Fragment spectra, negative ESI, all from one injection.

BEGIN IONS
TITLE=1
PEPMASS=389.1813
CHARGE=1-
59.014 100 C2H3O2-
87.009 8 C3H3O3-
329.165 5
369.203 5
END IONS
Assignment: Ion formula C18H29O9-; adduct and structure open. Observed at 848 s. Energy setting: 30.

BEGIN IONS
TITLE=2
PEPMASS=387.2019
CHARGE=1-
59.014 100 C2H3O2-
99.046 15 C5H7O2-
129.057 18 C6H9O3-
188.099 17
327.144 17 C16H23O7- (C3H8O lost)
387.203 26 precursor
END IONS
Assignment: Ion formula C19H31O8-; adduct and structure open. Observed at 848 s. Energy setting: 30.

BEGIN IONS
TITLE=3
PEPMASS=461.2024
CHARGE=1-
59.014 100 C2H3O2-
95.969 12
97.067 19 C6H9O-
99.046 17 C5H7O2-
113.061 30 C6H9O2-
115.916 13
END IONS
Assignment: Ion formula C21H33O11-; adduct and structure open. Observed at 848 s. Energy setting: 30.

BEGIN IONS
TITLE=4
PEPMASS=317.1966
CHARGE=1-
57.035 34 C3H5O-
59.014 100 C2H3O2-
73.030 15 C3H5O2-
87.009 50 C3H3O3-
95.050 19 C6H7O-
99.045 85 C5H7O2-
113.062 20 C6H9O2-
143.072 29 C7H11O3- (C9H18O3 lost)
192.066 15
235.973 21
290.870 14
317.200 31 precursor
END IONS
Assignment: Ion formula C16H29O6-; adduct and structure open. Observed at 849 s. Energy setting: 30.

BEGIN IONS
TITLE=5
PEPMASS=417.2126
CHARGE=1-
59.014 100 C2H3O2-
60.921 10
64.957 11
87.009 12 C3H3O3-
99.046 12 C5H7O2-
113.061 16 C6H9O2-
134.936 9
405.450 12
END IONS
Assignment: Ion formula C20H33O9-; adduct and structure open. Observed at 849 s. Energy setting: 30.

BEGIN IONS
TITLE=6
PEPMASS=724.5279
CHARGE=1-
277.217 100 C18H29O2-
278.222 6
464.315 9 C23H47NO6P-
724.532 8 precursor
END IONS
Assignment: Lipid PE O-36:4 (C41H76NO7P, [M-H]-); chains and positions are not fixed. Observed at 849 s. Energy setting: 30.

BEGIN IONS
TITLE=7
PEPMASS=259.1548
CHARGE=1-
57.035 23 C3H5O-
59.014 61 C2H3O2-
87.009 100 C3H3O3- (C10H20O2 lost)
99.046 17 C5H7O2- (C8H16O3 lost)
116.137 11
143.071 25 C7H11O3- (C6H12O2 lost)
259.156 32 precursor
END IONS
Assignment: Ion formula C13H23O5-; adduct and structure open. Observed at 850 s. Energy setting: 30.

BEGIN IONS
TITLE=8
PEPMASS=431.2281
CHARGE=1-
59.014 100 C2H3O2-
87.009 26 C3H3O3-
99.045 27 C5H7O2-
105.875 17
113.061 17 C6H9O2-
164.190 17
END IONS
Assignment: Ion formula C21H35O9-; adduct and structure open. Observed at 850 s. Energy setting: 30.

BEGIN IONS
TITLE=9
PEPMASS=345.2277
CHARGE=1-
59.014 100 C2H3O2-
73.030 13 C3H5O2-
87.009 25 C3H3O3-
109.047 10
187.963 10
213.175 11
END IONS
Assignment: Ion formula C18H33O6-; adduct and structure open. Observed at 850 s. Energy setting: 30.

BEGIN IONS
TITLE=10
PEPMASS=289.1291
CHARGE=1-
59.014 100 C2H3O2-
60.017 7
113.061 7 C6H9O2- (C7H12O5 lost)
116.048 8
228.976 11
289.130 16 precursor
END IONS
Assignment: Ion formula C13H21O7-; adduct and structure open. Observed at 851 s. Energy setting: 30.

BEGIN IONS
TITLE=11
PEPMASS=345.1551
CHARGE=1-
59.014 100 C2H3O2-
87.009 17 C3H3O3-
94.991 13
99.045 16 C5H7O2-
113.061 23 C6H9O2-
345.154 33 precursor
END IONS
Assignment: Ion formula C16H25O8-; adduct and structure open. Observed at 851 s. Energy setting: 30.

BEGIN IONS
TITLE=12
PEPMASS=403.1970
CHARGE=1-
57.035 25 C3H5O-
59.014 100 C2H3O2-
97.066 26 C6H9O-
113.061 28 C6H9O2-
403.198 21 precursor
END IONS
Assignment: Ion formula C19H31O9-; adduct and structure open. Observed at 851 s. Energy setting: 30.

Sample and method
Organism or sample type: Caenorhabditis elegans
Acquired on: Thermo Orbitrap ID-X Tribrid
Preparation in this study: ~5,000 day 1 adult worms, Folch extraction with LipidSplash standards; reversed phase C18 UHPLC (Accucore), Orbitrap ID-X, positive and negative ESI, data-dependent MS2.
Time: day 1 adult
Medium: NGM plates with OP50, 51 mM NaCl
Material: whole worms (day 1 adults)
Method: negative mode lipidomics, C18
Genotype: osm-8(dr170) mutant
Project: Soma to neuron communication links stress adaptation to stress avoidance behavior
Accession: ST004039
